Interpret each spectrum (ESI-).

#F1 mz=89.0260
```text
(41.0029,273) <C2HO- loss of CH4O2>
(43.0185,1000) <C2H3O- loss of CH2O2>
(71.0135,23)
(89.0240,520) <C3H5O3- precursor>
```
Composition C3H5O3-; not identified further. It comes off at 424 s. CE 35.

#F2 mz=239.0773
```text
(43.0185,22)
(59.0134,1000) <C2H3O2- loss of C6H12O6>
(71.0135,325) <C3H3O2- loss of C5H12O6>
(85.0291,49) <C4H5O2- loss of C4H10O6>
(89.0240,115) <C3H5O3- loss of C5H10O5>
(95.0134,20)
(101.0239,77) <C4H5O3- loss of C4H10O5>
(113.0239,54) <C5H5O3- loss of C3H10O5>
(119.0344,30)
```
Composition C8H15O8-; not identified further. It comes off at 445 s. CE 35.

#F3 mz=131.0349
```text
(53.9259,410)
(57.0343,1000) <C3H5O- loss of C2H2O3>
(59.0135,961) <C2H3O2- loss of C3H4O2>
(73.0292,756) <C3H5O2- loss of C2H2O2>
(94.8674,463)
(105.9109,458)
```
Composition C5H7O4-; not identified further. It comes off at 442 s. CE 35.

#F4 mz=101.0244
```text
(41.0029,192) <C2HO- loss of C2H4O2>
(41.9982,54)
(44.0610,45)
(55.0186,68) <C3H3O- loss of CH2O2>
(57.0342,442) <C3H5O- loss of CO2>
(59.0134,1000) <C2H3O2- loss of C2H2O>
(60.0168,622)
(73.0292,93) <C3H5O2- loss of CO>
(80.9622,61)
(101.0238,137) <C4H5O3- precursor>
```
Composition C4H5O3-; not identified further. It comes off at 421 s. CE 35.

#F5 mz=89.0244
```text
(41.0029,298) <C2HO- loss of CH4O2>
(43.0185,1000) <C2H3O- loss of CH2O2>
(59.0134,54) <C2H3O2- loss of CH2O>
(71.0134,31)
(89.0239,542) <C3H5O3- precursor>
```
Composition C3H5O3-; not identified further. It comes off at 439 s. CE 35.

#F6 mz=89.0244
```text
(41.0029,296) <C2HO- loss of CH4O2>
(43.0185,1000) <C2H3O- loss of CH2O2>
(71.0134,22)
(89.0239,551) <C3H5O3- precursor>
```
Composition C3H5O3-; not identified further. Possibly formed in the source. It comes off at 417 s. CE 35.

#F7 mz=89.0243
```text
(41.0029,295) <C2HO- loss of CH4O2>
(43.0185,1000) <C2H3O- loss of CH2O2>
(71.0134,22)
(89.0239,543) <C3H5O3- precursor>
```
Composition C3H5O3-; not identified further. It comes off at 425 s. CE 35.

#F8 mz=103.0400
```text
(41.0029,155) <C2HO- loss of C2H6O2>
(41.9981,190)
(43.0015,82)
(55.0186,41) <C3H3O- loss of CH4O2>
(57.0341,1000) <C3H5O- loss of CH2O2>
(59.0134,665) <C2H3O2- loss of C2H4O>
(59.0467,64)
(61.9881,28)
(73.0291,379) <C3H5O2- loss of CH2O>
(103.0395,427) <C4H7O3- precursor>
```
Composition C4H7O3-; not identified further. It comes off at 422 s. CE 35.

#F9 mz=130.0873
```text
(40.0048,64)
(40.9165,75)
(41.9981,395) <CNO- loss of C5H12O>
(58.0295,209) <C2H4NO- loss of C4H8O>
(73.0479,70)
(88.0400,119) <C3H6NO2- loss of C3H6>
(130.0868,1000) <C6H12NO2- precursor>
```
Composition C6H12NO2-; not identified further. It comes off at 419 s. CE 35.

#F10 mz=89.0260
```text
(41.0029,278) <C2HO- loss of CH4O2>
(43.0185,1000) <C2H3O- loss of CH2O2>
(71.0135,23)
(89.0240,525) <C3H5O3- precursor>
```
Composition C3H5O3-; not identified further. It comes off at 419 s. CE 35.

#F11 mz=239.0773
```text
(43.0185,22)
(59.0134,1000) <C2H3O2- loss of C6H12O6>
(71.0135,342) <C3H3O2- loss of C5H12O6>
(85.0291,48) <C4H5O2- loss of C4H10O6>
(89.0240,112) <C3H5O3- loss of C5H10O5>
(101.0239,87) <C4H5O3- loss of C4H10O5>
(113.0239,54) <C5H5O3- loss of C3H10O5>
(119.0344,25)
```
Composition C8H15O8-; not identified further. It comes off at 440 s. CE 35.

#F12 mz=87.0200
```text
(41.0028,258)
(41.0141,241)
(41.9982,135) <CNO- loss of CH3NO>
(43.0185,165)
(43.0297,1000)
(87.0195,282) <C2H3N2O2- precursor>
```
Composition C2H3N2O2-; not identified further. It comes off at 421 s. CE 35.

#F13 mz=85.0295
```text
(44.9978,390) <CHO2- loss of C3H4>
(52.0081,166)
(55.0185,1000) <C3H3O- loss of CH2O>
(57.0342,457) <C3H5O- loss of CO>
```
C4H5O2-; most likely C4H6O2 as [M-H]-. No structure assigned. It comes off at 443 s. CE 35.
Chance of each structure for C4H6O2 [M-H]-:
- Methacrylic acid, C=C(C)C(=O)O, p=12%
- Crotonic acid, CC=CC(=O)O, p=11%
- 2-hydroxybut-2-enal, CC=C(O)C=O, p=5%
- other, p=72%

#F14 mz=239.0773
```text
(43.0185,23)
(59.0134,1000) <C2H3O2- loss of C6H12O6>
(71.0134,325) <C3H3O2- loss of C5H12O6>
(85.0290,46) <C4H5O2- loss of C4H10O6>
(89.0240,107) <C3H5O3- loss of C5H10O5>
(101.0239,78) <C4H5O3- loss of C4H10O5>
(113.0239,52) <C5H5O3- loss of C3H10O5>
(119.0344,30)
```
Composition C8H15O8-; not identified further. It comes off at 431 s. CE 35.

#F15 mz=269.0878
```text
(59.0134,29)
(89.0239,1000) <C3H5O3- loss of C6H12O6>
```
Composition C9H17O9-; not identified further. It comes off at 425 s. CE 35.

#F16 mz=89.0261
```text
(41.0029,288) <C2HO- loss of CH4O2>
(43.0185,1000) <C2H3O- loss of CH2O2>
(59.0135,28)
(71.0135,26)
(89.0240,539) <C3H5O3- precursor>
```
Composition C3H5O3-; not identified further. It comes off at 434 s. CE 35.

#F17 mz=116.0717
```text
(41.9981,9) <CNO- loss of C4H10O>
(44.9977,13) <CHO2- loss of C4H9N>
(59.0135,6) <C2H3O2- loss of C3H7N>
(72.0451,8) <C3H6NO- loss of C2H4O>
(74.0243,14) <C2H4NO2- loss of C3H6>
(116.0711,1000) <C5H10NO2- precursor>
```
Composition C5H10NO2-; not identified further. Likely class: Carboxylic acids and derivatives. It comes off at 436 s. CE 35.

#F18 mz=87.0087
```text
(41.0029,1000) <C2HO- loss of CH2O2>
(44.0138,101)
(52.9723,102)
(87.0083,325) <C3H3O3- precursor>
```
Composition C3H3O3-; not identified further. Possibly formed in the source. It comes off at 444 s. CE 35.

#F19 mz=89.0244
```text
(41.0029,295) <C2HO- loss of CH4O2>
(43.0185,1000) <C2H3O- loss of CH2O2>
(71.0134,25)
(89.0239,540) <C3H5O3- precursor>
```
Composition C3H5O3-; not identified further. It comes off at 412 s. CE 35.

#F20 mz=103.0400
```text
(41.0028,149) <C2HO- loss of C2H6O2>
(41.9981,202)
(43.0014,78)
(55.0186,46) <C3H3O- loss of CH4O2>
(57.0342,1000) <C3H5O- loss of CH2O2>
(59.0134,758) <C2H3O2- loss of C2H4O>
(65.9351,26)
(68.1009,24)
(73.0291,402) <C3H5O2- loss of CH2O>
(103.0395,441) <C4H7O3- precursor>
```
Composition C4H7O3-; not identified further. It comes off at 417 s. CE 35.

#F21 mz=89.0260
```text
(41.0029,276) <C2HO- loss of CH4O2>
(43.0185,1000) <C2H3O- loss of CH2O2>
(71.0134,24)
(89.0239,527) <C3H5O3- precursor>
```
Composition C3H5O3-; not identified further. It comes off at 429 s. CE 35.

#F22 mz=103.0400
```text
(41.0029,125) <C2HO- loss of C2H6O2>
(41.9981,174)
(43.0014,70)
(55.0186,60) <C3H3O- loss of CH4O2>
(57.0342,1000) <C3H5O- loss of CH2O2>
(59.0134,699) <C2H3O2- loss of C2H4O>
(73.0291,378) <C3H5O2- loss of CH2O>
(73.9578,27)
(85.0291,31)
(103.0395,419) <C4H7O3- precursor>
```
Composition C4H7O3-; not identified further. It comes off at 412 s. CE 35.

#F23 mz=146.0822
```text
(41.0029,118) <C2HO- loss of C4H11NO2>
(41.9982,200) <CNO- loss of C5H12O2>
(57.0341,1000) <C3H5O- loss of C3H7NO2>
(80.0348,94) <CH6NO3- loss of C5H6>
(94.9934,88)
(128.0712,143) <C6H10NO2- loss of H2O>
(146.0815,368) <C6H12NO3- precursor>
```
C6H12NO3-; most likely C6H13NO3 as [M-H]-. No structure assigned. It comes off at 436 s. CE 35.
Chance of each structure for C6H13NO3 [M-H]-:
- 4-hydroxy-leucine, CC(C)(O)CC(N)C(=O)O, p=25%
- 2-amino-4-hydroxyhexanoic acid, CCC(O)CC(N)C(=O)O, p=6%
- other, p=69%

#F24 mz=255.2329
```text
(59.0134,1000) <C2H3O2- loss of C14H28>
(75.0083,110)
(154.9466,24)
(255.2319,204) <C16H31O2- precursor>
```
C16H31O2-; most likely C16H32O2 as [M-H]-. No structure assigned. Likely class: Fatty Acyls. It comes off at 419 s. CE 35.
Chance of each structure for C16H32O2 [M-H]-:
- Palmitic acid, CCCCCCCCCCCCCCCC(=O)O, p=30%
- Tetradecyl acetate, CCCCCCCCCCCCCCOC(C)=O, p=7%
- other, p=63%

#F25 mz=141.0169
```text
(41.0029,150) <C2HO- loss of C2H5NaO3>
(43.0186,72) <C2H3O- loss of C2H3NaO3>
(44.9978,294) <CHO2- loss of C3H5NaO2>
(54.0743,64)
(59.0134,1000) <C2H3O2- loss of C2H3NaO2>
(60.0169,117)
(61.0177,774)
(71.0135,222) <C3H3O2- loss of CH3NaO2>
(71.0155,74)
(83.9305,107)
```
Composition C4H6NaO4-; not identified further. Another ion of the same compound would help confirm this. It comes off at 428 s. CE 35.

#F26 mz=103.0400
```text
(41.0029,188) <C2HO- loss of C2H6O2>
(41.9981,133)
(43.0015,48)
(55.0186,45) <C3H3O- loss of CH4O2>
(57.0342,1000) <C3H5O- loss of CH2O2>
(59.0134,747) <C2H3O2- loss of C2H4O>
(59.0467,99)
(61.9882,41)
(73.0291,373) <C3H5O2- loss of CH2O>
(103.0395,474) <C4H7O3- precursor>
```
Composition C4H7O3-; not identified further. It comes off at 426 s. CE 35.

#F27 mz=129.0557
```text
(44.9979,805) <CHO2- loss of C5H8O>
(57.0343,1000) <C3H5O- loss of C3H4O2>
(59.0135,763) <C2H3O2- loss of C4H6O>
(85.0654,679) <C5H9O- loss of CO2>
(87.9662,493)
(121.1050,532)
(129.0555,698) <C6H9O3- precursor>
```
Composition C6H9O3-; not identified further. It comes off at 414 s. CE 35.

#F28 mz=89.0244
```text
(41.0029,317) <C2HO- loss of CH4O2>
(43.0185,1000) <C2H3O- loss of CH2O2>
(59.0134,54) <C2H3O2- loss of CH2O>
(71.0134,33)
(89.0240,497) <C3H5O3- precursor>
```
Composition C3H5O3-; not identified further. It comes off at 444 s. CE 35.

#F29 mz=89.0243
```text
(41.0029,306) <C2HO- loss of CH4O2>
(43.0185,1000) <C2H3O- loss of CH2O2>
(71.0135,21)
(89.0240,546) <C3H5O3- precursor>
```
Composition C3H5O3-; not identified further. It comes off at 421 s. CE 35.

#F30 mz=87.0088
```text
(41.0028,1000) <C2HO- loss of CH2O2>
(41.9982,90)
(43.0186,151) <C2H3O- loss of CO2>
(53.0126,64)
(67.0387,59)
(87.0084,390) <C3H3O3- precursor>
```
Composition C3H3O3-; not identified further. Possibly formed in the source. It comes off at 435 s. CE 35.

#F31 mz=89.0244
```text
(41.0029,293) <C2HO- loss of CH4O2>
(43.0185,1000) <C2H3O- loss of CH2O2>
(71.0135,24)
(89.0240,558) <C3H5O3- precursor>
```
Composition C3H5O3-; not identified further. It comes off at 430 s. CE 35.

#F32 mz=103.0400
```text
(41.0028,287) <C2HO- loss of C2H6O2>
(41.9981,118)
(43.0015,63)
(55.0185,58) <C3H3O- loss of CH4O2>
(57.0342,1000) <C3H5O- loss of CH2O2>
(59.0134,792) <C2H3O2- loss of C2H4O>
(59.0467,81)
(61.9879,90)
(73.0291,331) <C3H5O2- loss of CH2O>
(103.0396,428) <C4H7O3- precursor>
```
Composition C4H7O3-; not identified further. It comes off at 431 s. CE 35.

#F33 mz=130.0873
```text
(41.9981,357) <CNO- loss of C5H12O>
(46.0390,80)
(52.9077,103)
(58.0295,131) <C2H4NO- loss of C4H8O>
(117.8964,87)
(130.0867,1000) <C6H12NO2- precursor>
```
Composition C6H12NO2-; not identified further. It comes off at 424 s. CE 35.

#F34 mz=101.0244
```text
(41.0029,148) <C2HO- loss of C2H4O2>
(41.9981,50)
(55.0186,93) <C3H3O- loss of CH2O2>
(57.0110,49)
(57.0342,544) <C3H5O- loss of CO2>
(59.0134,1000) <C2H3O2- loss of C2H2O>
(60.0168,827)
(66.9762,63)
(73.0291,142) <C3H5O2- loss of CO>
(101.0239,149) <C4H5O3- precursor>
```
Composition C4H5O3-; not identified further. It comes off at 411 s. CE 35.

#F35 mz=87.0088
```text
(41.0028,1000) <C2HO- loss of CH2O2>
(41.9981,371)
(43.0185,481) <C2H3O- loss of CO2>
(43.0298,274)
(67.0300,186)
(87.0082,905) <C3H3O3- precursor>
```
Composition C3H3O3-; not identified further. Possibly formed in the source. It comes off at 430 s. CE 35.

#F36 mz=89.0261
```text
(41.0029,274) <C2HO- loss of CH4O2>
(43.0185,1000) <C2H3O- loss of CH2O2>
(71.0134,23)
(89.0239,511) <C3H5O3- precursor>
```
Composition C3H5O3-; not identified further. It comes off at 415 s. CE 35.

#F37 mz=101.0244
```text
(41.0028,229) <C2HO- loss of C2H4O2>
(55.0185,146) <C3H3O- loss of CH2O2>
(57.0342,733) <C3H5O- loss of CO2>
(57.0359,100)
(59.0134,1000) <C2H3O2- loss of C2H2O>
(60.0168,680)
(73.0291,118) <C3H5O2- loss of CO>
(80.9620,69)
(95.0534,46)
(101.0240,114) <C4H5O3- precursor>
```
Composition C4H5O3-; not identified further. It comes off at 426 s. CE 35.

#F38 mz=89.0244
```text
(41.0029,325) <C2HO- loss of CH4O2>
(43.0185,1000) <C2H3O- loss of CH2O2>
(59.0134,35)
(71.0134,30)
(89.0239,556) <C3H5O3- precursor>
```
Composition C3H5O3-; not identified further. It comes off at 435 s. CE 35.

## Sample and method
Species: Homo sapiens
MS platform: Thermo Orbitrap Fusion Lumos Tribrid
Preparation in this study: Bone marrow serum, untargeted LC-MS on Orbitrap Fusion Lumos, HILIC and reversed-phase columns, positive and negative ionisation.
Clinical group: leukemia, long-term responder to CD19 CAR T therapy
Material: bone marrow serum
Treatment: CD19 CAR T cell therapy
Time: day 28 after CAR T infusion
Method: HILIC negative
Study: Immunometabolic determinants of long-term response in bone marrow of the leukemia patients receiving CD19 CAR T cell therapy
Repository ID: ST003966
